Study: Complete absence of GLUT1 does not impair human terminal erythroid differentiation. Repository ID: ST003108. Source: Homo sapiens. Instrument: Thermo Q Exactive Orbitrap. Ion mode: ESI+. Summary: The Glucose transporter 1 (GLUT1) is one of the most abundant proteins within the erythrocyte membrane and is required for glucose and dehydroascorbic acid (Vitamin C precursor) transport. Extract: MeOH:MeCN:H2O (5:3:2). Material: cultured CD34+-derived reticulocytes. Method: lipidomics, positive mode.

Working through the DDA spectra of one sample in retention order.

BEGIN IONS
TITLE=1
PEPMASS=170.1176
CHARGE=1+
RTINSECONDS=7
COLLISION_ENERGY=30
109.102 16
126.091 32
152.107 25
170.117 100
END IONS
Composition C9H16NO2+; not identified further.
Peak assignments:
  109.102 = C8H13+ (loss of CH3NO2)
  126.091 = C7H12NO+ (loss of C2H4O)
  152.107 = C9H14NO+ (loss of H2O)
  170.117 = C9H16NO2+ (precursor)

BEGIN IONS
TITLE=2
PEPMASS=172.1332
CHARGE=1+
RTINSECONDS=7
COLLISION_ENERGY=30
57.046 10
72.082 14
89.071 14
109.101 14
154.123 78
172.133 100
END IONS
Likely formula C9H17NO2 ([M+H]+, ion C9H18NO2+).
Chance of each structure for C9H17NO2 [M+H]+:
  gabapentin, NCC1(CC(=O)O)CCCCC1: 34%
  3-(3-hydroxybutan-2-yl)piperidin-2-one, CC(O)C(C)C1CCCNC1=O: 4%
  something else: 62%
Peak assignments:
  72.082 = C4H10N+
  109.101 = C8H13+ (loss of CH5NO2)
  154.123 = C9H16NO+ (loss of H2O)
  172.133 = C9H18NO2+ (precursor)

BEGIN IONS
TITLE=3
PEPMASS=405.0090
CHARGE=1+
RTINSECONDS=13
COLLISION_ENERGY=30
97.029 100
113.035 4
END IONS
Neutral formula C9H14N2O12P2 ([M+H]+); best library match Uridine 5'-diphosphate, SMILES O=c1ccn(C2OC(COP(=O)(O)OP(=O)(O)O)C(O)C2O)c(=O)[nH]1.
Peak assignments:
  97.029 = C5H5O2+
  113.035 = C4H5N2O2+ from *n1ccc(=O)[nH]c1=O

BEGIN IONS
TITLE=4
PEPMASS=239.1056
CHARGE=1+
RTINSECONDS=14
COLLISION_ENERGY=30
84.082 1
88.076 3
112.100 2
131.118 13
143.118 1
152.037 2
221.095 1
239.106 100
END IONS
Level 3: C8H18N2O4S | [M+H]+ | 4-(2-Hydroxyethyl)-1-piperazineethanesulfonic acid or isomer | O=S(=O)([O-])CCN1CC[NH+](CCO)CC1. Compound class: Organoheterocyclic compounds / Diazinanes.
Peak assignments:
  84.082 = C5H10N+
  88.076 = C4H10NO+
  131.118 = C6H15N2O+
  143.118 = C7H15N2O+ (loss of CH4O3S)
  152.037 = C4H10NO3S+ (loss of C4H9NO)
  239.106 = C8H19N2O4S+ (precursor)

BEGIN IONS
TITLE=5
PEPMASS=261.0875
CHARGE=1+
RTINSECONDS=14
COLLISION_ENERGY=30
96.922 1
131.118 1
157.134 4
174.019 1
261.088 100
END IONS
Best structure, with high confidence: 4-(2-Hydroxyethyl)-1-piperazineethanesulfonic acid, O=S(=O)(O)CCN1CCN(CCO)CC1 (C8H18N2O4S, [M+Na]+). Likely class: Diazinanes.
Chance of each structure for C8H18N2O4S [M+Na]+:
  4-(2-Hydroxyethyl)-1-piperazineethanesulfonic acid, O=S(=O)(O)CCN1CCN(CCO)CC1: 95%
  something else: 5%
Peak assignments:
  131.118 = C6H15N2O+ from *N1CCN(CCO)CC1
  157.134 = C8H17N2O+ from *CCN1CCN(CCO)CC1
  174.019 = C4H9NNaO3S+ (loss of C4H9NO)
  261.088 = C8H18N2NaO4S+ (precursor)

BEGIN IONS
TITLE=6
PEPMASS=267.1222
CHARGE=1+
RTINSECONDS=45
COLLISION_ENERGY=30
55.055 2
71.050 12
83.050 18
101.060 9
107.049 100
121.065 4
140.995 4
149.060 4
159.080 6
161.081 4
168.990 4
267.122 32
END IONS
Level 3: related to the [M+H-H2O]+ ion of Phomopsolid B, CC=C(C)C(=O)OC1C=CC(=O)OC1C=CC(O)C(C)O, with -C (-12.0000 Da). That gives C14H19O5+. The formula is firmer than the structure.
Peak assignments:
  55.055 = C4H7+
  71.050 = C4H7O+
  83.050 = C5H7O+
  101.060 = C5H9O2+
  107.049 = C7H7O+
  121.065 = C8H9O+
  149.060 = C9H9O2+
  267.122 = C14H19O5+ (precursor)

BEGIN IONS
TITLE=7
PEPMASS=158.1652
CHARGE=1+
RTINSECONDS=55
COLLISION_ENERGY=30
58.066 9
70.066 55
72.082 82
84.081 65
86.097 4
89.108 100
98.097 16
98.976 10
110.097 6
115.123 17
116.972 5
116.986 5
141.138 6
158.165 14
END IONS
Likely formula C8H19N3 ([M+H]+, ion C8H20N3+). Likely class: Organonitrogen compounds.
Chance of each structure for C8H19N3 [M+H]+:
  NCC=CCNCCCCN (in silico): 15%
  CNCCCNCC=CCN (in silico): 3%
  something else: 82%
Peak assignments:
  58.066 = C3H8N+
  70.066 = C4H8N+ (loss of C4H12N2)
  72.082 = C4H10N+ (loss of C4H10N2)
  84.081 = C5H10N+ (loss of C3H10N2)
  86.097 = C5H12N+ (loss of C3H8N2)
  89.108 = C4H13N2+ (loss of C4H7N)
  98.097 = C6H12N+ (loss of C2H8N2)
  115.123 = C6H15N2+ (loss of C2H5N)
  141.138 = C8H17N2+ (loss of NH3)
  158.165 = C8H20N3+ (precursor)

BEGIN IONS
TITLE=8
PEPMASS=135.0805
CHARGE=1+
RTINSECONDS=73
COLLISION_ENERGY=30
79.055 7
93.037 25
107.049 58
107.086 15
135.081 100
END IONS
Composition C9H11O+; not identified further.
Chance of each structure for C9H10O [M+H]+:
  Chavicol, C=CCc1ccc(O)cc1: 4%
  6-prop-1-enylcyclohexa-2,4-dien-1-one, CC=CC1C=CC=CC1=O: 4%
  Chromane, c1ccc2c(c1)CCCO2: 4%
  something else: 88%
Peak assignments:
  79.055 = C6H7+ (loss of C3H4O)
  107.049 = C7H7O+ (loss of C2H4)
  107.086 = C8H11+ (loss of CO)
  135.081 = C9H11O+ (precursor)

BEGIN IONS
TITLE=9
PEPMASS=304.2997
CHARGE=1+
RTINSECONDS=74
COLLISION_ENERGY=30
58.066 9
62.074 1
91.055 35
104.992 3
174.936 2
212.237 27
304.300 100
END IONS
Benzododecinium, CCCCCCCCCCCC[N+](C)(C)Cc1ccccc1 or a close isomer (C21H38N, [M]+). Likely class: Benzene and substituted derivatives.
Chance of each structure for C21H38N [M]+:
  Benzododecinium, CCCCCCCCCCCC[N+](C)(C)Cc1ccccc1: 96%
  something else: 4%
Peak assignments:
  58.066 = C3H8N+
  91.055 = C7H7+
  212.237 = C14H30N+ (loss of C7H8)
  304.300 = C21H38N+ (precursor)

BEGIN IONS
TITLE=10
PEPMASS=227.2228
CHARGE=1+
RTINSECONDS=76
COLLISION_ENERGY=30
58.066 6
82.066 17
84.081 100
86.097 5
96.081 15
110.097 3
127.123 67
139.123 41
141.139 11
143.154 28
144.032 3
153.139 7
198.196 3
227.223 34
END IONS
Likely formula C12H26N4 ([M+H]+, ion C12H27N4+).
Chance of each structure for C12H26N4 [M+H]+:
  1,5,9,13-tetrazacyclohexadec-13-ene, C1=NCCCNCCCNCCCNCC1: 28%
  2-[4-(1,3-diazinan-2-yl)butyl]-1,3-diazinane, C1CNC(CCCCC2NCCCN2)NC1: 6%
  1,4,8,11-tetrazabicyclo[6.6.2]hexadecane, C1CNCCN2CCCNCCN(C1)CC2: 5%
  1-[4-(1,3-diazinan-2-yl)butyl]-1,3-diazinane, C1CNC(CCCCN2CCCNC2)NC1: 3%
  something else: 58%
Peak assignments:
  58.066 = C3H8N+
  82.066 = C5H8N+
  84.081 = C5H10N+
  86.097 = C5H12N+
  96.081 = C6H10N+
  127.123 = C7H15N2+
  139.123 = C8H15N2+ (loss of C4H12N2)
  141.139 = C8H17N2+ (loss of C4H10N2)
  143.154 = C8H19N2+ (loss of C4H8N2)
  153.139 = C9H17N2+ (loss of C3H10N2)
  227.223 = C12H27N4+ (precursor)

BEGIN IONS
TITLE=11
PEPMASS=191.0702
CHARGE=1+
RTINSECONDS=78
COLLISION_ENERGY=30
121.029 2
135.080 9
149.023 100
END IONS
Composition C11H11O3+; not identified further.
Peak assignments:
  135.080 = C9H11O+ (loss of C2O2)
  149.023 = C8H5O3+ (loss of C3H6)

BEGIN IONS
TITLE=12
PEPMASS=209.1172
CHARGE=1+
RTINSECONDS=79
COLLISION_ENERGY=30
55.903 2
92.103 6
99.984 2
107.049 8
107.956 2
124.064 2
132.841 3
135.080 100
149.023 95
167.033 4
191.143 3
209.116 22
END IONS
Composition C12H17O3+; not identified further. Possibly formed in the source.
Peak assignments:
  107.049 = C7H7O+
  135.080 = C9H11O+ (loss of C3H6O2)
  209.116 = C12H17O3+ (precursor)

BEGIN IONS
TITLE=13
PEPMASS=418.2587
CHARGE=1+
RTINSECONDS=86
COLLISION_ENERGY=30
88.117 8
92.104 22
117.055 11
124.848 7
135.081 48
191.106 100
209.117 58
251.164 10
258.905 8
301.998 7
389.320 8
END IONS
Likely formula C24H32O5 ([M+NH4]+, ion C24H36NO5+). Likely class: Benzene and substituted derivatives.
Chance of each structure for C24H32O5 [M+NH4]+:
  CCCOCC(O)COc1ccc(C(C)(C)c2ccc(OCC3CO3)cc2)cc1: 27%
  CC(C)OCC(O)COc1ccc(C(C)(C)c2ccc(OCC3CO3)cc2)cc1 (in silico): 16%
  something else: 57%
Peak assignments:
  117.055 = C5H9O3+
  135.081 = C9H11O+
  191.106 = C12H15O2+
  209.117 = C12H17O3+
  251.164 = C15H23O3+

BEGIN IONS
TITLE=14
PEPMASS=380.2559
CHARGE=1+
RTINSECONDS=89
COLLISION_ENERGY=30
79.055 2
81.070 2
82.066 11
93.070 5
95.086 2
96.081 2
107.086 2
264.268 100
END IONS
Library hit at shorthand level: SPBP 18:1;O2 | C18H38NO5P | [M+H]+. The places of the oxygens and of any double bond are not determined. (sphingoid base phosphate).
Peak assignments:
  79.055 = C6H7+
  81.070 = C6H9+
  82.066 = C5H8N+
  93.070 = C7H9+
  95.086 = C7H11+
  96.081 = C6H10N+
  107.086 = C8H11+

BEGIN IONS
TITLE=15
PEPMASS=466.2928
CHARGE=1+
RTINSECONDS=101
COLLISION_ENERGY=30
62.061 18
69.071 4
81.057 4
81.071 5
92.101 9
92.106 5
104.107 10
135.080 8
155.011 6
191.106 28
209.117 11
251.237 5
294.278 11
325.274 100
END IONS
Lipid: LPE 17:1 (C22H44NO7P, [M+H]+).
Peak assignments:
  62.061 = C2H8NO+
  69.071 = C5H9+
  81.071 = C6H9+
  135.080 = C9H11O+
  155.011 = C3H8O5P+
  209.117 = C12H17O3+
  251.237 = C17H31O+
  325.274 = C20H37O3+

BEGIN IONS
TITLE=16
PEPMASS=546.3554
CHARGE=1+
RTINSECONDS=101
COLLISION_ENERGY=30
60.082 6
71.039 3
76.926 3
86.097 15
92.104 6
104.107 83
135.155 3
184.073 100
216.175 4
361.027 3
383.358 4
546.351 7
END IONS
LPC 20:3, C28H52NO7P, [M+H]+; lysophosphatidylcholine by its class-specific fragments.
Peak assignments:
  60.082 = C3H10N+
  86.097 = C5H12N+
  104.107 = C5H14NO+
  184.073 = C5H15NO4P+
  546.351 = C28H53NO7P+ (precursor)

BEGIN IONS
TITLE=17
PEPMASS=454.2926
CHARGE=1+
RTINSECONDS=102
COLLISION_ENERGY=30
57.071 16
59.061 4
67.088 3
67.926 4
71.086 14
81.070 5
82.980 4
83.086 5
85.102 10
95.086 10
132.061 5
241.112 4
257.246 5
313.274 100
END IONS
Level 3: LPE 16:0 | C21H44NO7P | [M+H]+.
Peak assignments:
  57.071 = C4H9+
  71.086 = C5H11+
  81.070 = C6H9+
  83.086 = C6H11+
  85.102 = C6H13+
  95.086 = C7H11+
  313.274 = C19H37O3+

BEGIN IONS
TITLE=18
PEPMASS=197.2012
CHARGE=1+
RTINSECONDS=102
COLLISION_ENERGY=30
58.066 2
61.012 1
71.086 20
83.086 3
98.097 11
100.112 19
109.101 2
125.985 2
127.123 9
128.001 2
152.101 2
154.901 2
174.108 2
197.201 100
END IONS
Composition C12H25N2+; not identified further.
Peak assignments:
  58.066 = C3H8N+
  71.086 = C5H11+
  83.086 = C6H11+
  98.097 = C6H12N+ (loss of C6H13N)
  100.112 = C6H14N+ (loss of C6H11N)
  109.101 = C8H13+ (loss of C4H12N2)
  127.123 = C7H15N2+ (loss of C5H10)
  197.201 = C12H25N2+ (precursor)

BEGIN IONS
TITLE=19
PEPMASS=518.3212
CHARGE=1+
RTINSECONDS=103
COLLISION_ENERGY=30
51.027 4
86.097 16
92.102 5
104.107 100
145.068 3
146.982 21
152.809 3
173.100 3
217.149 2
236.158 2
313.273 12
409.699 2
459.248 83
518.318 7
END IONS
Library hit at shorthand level: LPC 16:0 | C24H50NO7P | [M+Na]+.
Peak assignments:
  86.097 = C5H12N+
  104.107 = C5H14NO+
  146.982 = C2H5NaO4P+
  459.248 = C21H41NaO7P+ (loss of C3H9N)
  518.318 = C24H50NNaO7P+ (precursor)

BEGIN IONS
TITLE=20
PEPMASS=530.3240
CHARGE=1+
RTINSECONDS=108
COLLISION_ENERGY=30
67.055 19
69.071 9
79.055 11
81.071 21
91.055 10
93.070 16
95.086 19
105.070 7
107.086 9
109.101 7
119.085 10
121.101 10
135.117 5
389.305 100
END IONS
[M+H]+ of LPE 22:4, C27H48NO7P (rule-based lipid annotation).
Peak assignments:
  67.055 = C5H7+
  69.071 = C5H9+
  79.055 = C6H7+
  81.071 = C6H9+
  91.055 = C7H7+
  93.070 = C7H9+
  95.086 = C7H11+
  105.070 = C8H9+
  107.086 = C8H11+
  109.101 = C8H13+
  119.085 = C9H11+
  121.101 = C9H13+
  135.117 = C10H15+
  389.305 = C25H41O3+

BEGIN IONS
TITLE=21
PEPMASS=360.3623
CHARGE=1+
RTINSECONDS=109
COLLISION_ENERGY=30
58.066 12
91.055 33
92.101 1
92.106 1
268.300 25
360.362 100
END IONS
Cetalkonium, CCCCCCCCCCCCCCCC[N+](C)(C)Cc1ccccc1 or a close isomer (C25H46N, [M]+). Likely class: Benzene and substituted derivatives.
Chance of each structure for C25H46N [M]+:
  Cetalkonium, CCCCCCCCCCCCCCCC[N+](C)(C)Cc1ccccc1: 97%
  something else: 3%
Peak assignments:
  58.066 = C3H8N+
  91.055 = C7H7+
  268.300 = C18H38N+ (loss of C7H8)
  360.362 = C25H46N+ (precursor)

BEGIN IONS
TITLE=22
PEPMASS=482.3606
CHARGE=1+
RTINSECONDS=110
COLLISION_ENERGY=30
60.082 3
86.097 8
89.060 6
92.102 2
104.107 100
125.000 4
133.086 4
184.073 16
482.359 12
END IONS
[M+H]+ of LPC O-16:0, C24H52NO6P; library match, given at the level the spectrum supports. Class: ether lysophosphatidylcholine.
Peak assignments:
  60.082 = C3H10N+
  86.097 = C5H12N+
  104.107 = C5H14NO+
  125.000 = C2H6O4P+
  184.073 = C5H15NO4P+
  482.359 = C24H53NO6P+ (precursor)

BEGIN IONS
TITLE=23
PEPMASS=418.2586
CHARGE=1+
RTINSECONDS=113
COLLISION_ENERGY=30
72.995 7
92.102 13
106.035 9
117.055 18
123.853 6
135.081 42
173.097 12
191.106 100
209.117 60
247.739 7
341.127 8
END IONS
Likely formula C24H32O5 ([M+NH4]+, ion C24H36NO5+). Likely class: Benzene and substituted derivatives.
Chance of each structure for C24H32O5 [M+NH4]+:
  CCCOCC(O)COc1ccc(C(C)(C)c2ccc(OCC3CO3)cc2)cc1: 27%
  CC(C)OCC(O)COc1ccc(C(C)(C)c2ccc(OCC3CO3)cc2)cc1 (in silico): 16%
  something else: 57%
Peak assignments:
  117.055 = C5H9O3+
  135.081 = C9H11O+
  173.097 = C12H13O+
  191.106 = C12H15O2+
  209.117 = C12H17O3+

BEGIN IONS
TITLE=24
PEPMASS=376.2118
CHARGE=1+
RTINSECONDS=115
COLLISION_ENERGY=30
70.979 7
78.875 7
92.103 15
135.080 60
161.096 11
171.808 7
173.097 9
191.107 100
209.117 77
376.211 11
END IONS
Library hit: Bisphenol A (2,3-dihydroxypropyl) glycidyl ether; C21H26O5; [M+NH4]+; CC(C)(c1ccc(OCC(O)CO)cc1)c1ccc(OCC2CO2)cc1.
Peak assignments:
  135.080 = C9H11O+
  161.096 = C11H13O+
  173.097 = C12H13O+
  191.107 = C12H15O2+ from *C(C)(C)c1ccc(OCC2CO2)cc1
  209.117 = C12H17O3+ from *C(C)(C)c1ccc(OCC(O)CO)cc1
  376.211 = C21H30NO5+ (precursor)

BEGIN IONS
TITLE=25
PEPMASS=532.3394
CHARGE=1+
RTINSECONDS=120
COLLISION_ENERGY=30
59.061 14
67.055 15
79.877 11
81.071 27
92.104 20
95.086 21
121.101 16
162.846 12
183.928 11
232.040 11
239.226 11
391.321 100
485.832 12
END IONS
LPE 22:3, C27H50NO7P, [M+H]+; lysophosphatidylethanolamine by its class-specific fragments.
Peak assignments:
  67.055 = C5H7+
  81.071 = C6H9+
  95.086 = C7H11+
  121.101 = C9H13+
  391.321 = C25H43O3+

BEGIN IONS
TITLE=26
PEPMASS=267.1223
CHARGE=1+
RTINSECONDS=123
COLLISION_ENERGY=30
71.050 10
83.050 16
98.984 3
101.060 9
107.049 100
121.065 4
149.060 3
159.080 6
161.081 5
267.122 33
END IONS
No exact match. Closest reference: Phomopsolid B, CC=C(C)C(=O)OC1C=CC(=O)OC1C=CC(O)C(C)O ([M+H-H2O]+ 279.1227), shifted by -12.0000 (-C). Ion formula C14H19O5+. The link is tentative.
Peak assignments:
  71.050 = C4H7O+
  83.050 = C5H7O+
  101.060 = C5H9O2+
  107.049 = C7H7O+
  121.065 = C8H9O+
  149.060 = C9H9O2+
  267.122 = C14H19O5+ (precursor)

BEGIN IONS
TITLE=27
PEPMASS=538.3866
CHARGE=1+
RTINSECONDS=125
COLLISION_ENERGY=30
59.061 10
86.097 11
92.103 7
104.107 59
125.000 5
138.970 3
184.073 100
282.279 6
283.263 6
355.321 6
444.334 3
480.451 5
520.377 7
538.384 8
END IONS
lysophosphatidylcholine; LPC 19:0; C27H56NO7P; [M+H]+.
Peak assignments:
  86.097 = C5H12N+
  104.107 = C5H14NO+
  125.000 = C2H6O4P+
  184.073 = C5H15NO4P+
  282.279 = C18H36NO+
  355.321 = C22H43O3+
  520.377 = C27H55NO6P+ (loss of H2O)
  538.384 = C27H57NO7P+ (precursor)

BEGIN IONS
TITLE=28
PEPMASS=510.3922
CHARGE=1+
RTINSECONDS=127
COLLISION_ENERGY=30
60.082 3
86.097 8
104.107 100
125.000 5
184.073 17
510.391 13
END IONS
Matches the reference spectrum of LPC O-18:0: C26H56NO6P, ion [M+H]+.
Peak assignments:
  60.082 = C3H10N+
  86.097 = C5H12N+
  104.107 = C5H14NO+
  125.000 = C2H6O4P+
  184.073 = C5H15NO4P+
  510.391 = C26H57NO6P+ (precursor)

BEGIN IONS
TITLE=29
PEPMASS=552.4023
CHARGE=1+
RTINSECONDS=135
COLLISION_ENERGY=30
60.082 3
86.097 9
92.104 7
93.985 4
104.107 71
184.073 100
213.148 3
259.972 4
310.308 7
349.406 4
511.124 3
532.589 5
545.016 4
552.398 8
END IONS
lysophosphatidylcholine; LPC 20:0; C28H58NO7P; [M+H]+.
Peak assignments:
  86.097 = C5H12N+
  104.107 = C5H14NO+
  184.073 = C5H15NO4P+
  552.398 = C28H59NO7P+ (precursor)

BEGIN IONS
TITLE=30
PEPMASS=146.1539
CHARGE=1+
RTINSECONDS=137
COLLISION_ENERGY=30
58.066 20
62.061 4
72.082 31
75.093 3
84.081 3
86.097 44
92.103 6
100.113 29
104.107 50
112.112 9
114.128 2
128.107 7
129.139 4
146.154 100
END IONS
Likely formula C8H19NO ([M+H]+, ion C8H20NO+). Likely class: Organonitrogen compounds.
Peak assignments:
  58.066 = C3H8N+ (loss of C5H12O)
  62.061 = C2H8NO+ (loss of C6H12)
  72.082 = C4H10N+ (loss of C4H10O)
  84.081 = C5H10N+ (loss of C3H10O)
  86.097 = C5H12N+ (loss of C3H8O)
  100.113 = C6H14N+ (loss of C2H6O)
  104.107 = C5H14NO+ (loss of C3H6)
  112.112 = C7H14N+ (loss of CH6O)
  114.128 = C7H16N+ (loss of CH4O)
  146.154 = C8H20NO+ (precursor)

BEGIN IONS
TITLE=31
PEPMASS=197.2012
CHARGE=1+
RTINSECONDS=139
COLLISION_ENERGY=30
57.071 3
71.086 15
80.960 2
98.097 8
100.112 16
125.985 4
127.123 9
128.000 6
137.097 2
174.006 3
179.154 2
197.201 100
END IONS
Composition C12H25N2+; not identified further.
Peak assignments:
  57.071 = C4H9+
  71.086 = C5H11+
  98.097 = C6H12N+ (loss of C6H13N)
  100.112 = C6H14N+ (loss of C6H11N)
  127.123 = C7H15N2+ (loss of C5H10)
  197.201 = C12H25N2+ (precursor)

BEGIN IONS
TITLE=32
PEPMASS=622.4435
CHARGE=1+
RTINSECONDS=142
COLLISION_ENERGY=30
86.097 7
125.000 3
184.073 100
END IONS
Lipid: PC 24:0 (C32H64NO8P, [M+H]+).
Peak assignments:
  86.097 = C5H12N+
  184.073 = C5H15NO4P+

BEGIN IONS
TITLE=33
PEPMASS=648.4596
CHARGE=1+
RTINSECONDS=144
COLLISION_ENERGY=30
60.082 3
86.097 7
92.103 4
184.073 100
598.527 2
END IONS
Lipid: PC 26:1 (C34H66NO8P, [M+H]+).
Peak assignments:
  86.097 = C5H12N+
  184.073 = C5H15NO4P+
